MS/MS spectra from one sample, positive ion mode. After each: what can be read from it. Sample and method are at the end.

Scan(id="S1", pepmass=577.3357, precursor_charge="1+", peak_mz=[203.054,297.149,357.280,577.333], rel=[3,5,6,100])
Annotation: Likely formula C30H50O9 ([M+Na]+, ion C30H50NaO9+). This ion alone may not settle the call. It comes off at 4.7 min.

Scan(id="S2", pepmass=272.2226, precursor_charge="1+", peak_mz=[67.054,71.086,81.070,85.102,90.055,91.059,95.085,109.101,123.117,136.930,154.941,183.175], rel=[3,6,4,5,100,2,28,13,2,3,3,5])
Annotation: Assigned ions: 109.101 C8H13+, 95.085 C7H11+, 90.055 C3H8NO2+. The ion is C15H30NO3+. Class: Carboxylic acids and derivatives. It comes off at 6.4 min.

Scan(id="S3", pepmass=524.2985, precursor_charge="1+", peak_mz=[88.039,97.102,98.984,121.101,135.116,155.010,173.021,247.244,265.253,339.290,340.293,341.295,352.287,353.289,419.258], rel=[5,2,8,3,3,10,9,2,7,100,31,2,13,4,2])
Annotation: Peaks explained: 339.290 C21H39O3+, 173.021 C3H10O6P+, 155.010 C3H8O5P+. The ion is C24H47NO9P+. Class: Glycerophospholipids. It comes off at 6.5 min.

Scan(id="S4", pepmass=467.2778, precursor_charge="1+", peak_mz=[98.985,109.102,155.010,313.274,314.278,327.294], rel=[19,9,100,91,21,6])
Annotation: Peaks explained: 313.274 C19H37O3+, 155.010 C3H8O5P+, 109.102 C8H13+, 98.985 H4O4P+. The ion is C22H44O8P+. Class: Glycerophospholipids. It comes off at 6.6 min.

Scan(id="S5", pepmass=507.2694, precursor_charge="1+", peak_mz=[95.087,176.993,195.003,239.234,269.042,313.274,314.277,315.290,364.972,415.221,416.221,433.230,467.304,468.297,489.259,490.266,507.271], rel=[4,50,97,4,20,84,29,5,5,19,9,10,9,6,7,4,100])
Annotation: Assigned ions: 313.274 C19H37O3+, 195.003 C3H9NaO6P+, 176.993 C3H7NaO5P+. Lipid LPG 16:0 (C22H45O9P, [M+Na]+); chains and positions are not fixed. It comes off at 6.6 min.

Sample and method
Sample origin: Mus musculus
Acquired on: impact
Method: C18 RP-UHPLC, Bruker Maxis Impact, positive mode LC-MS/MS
Tags: GNPS, Metabolomics, mus musculus
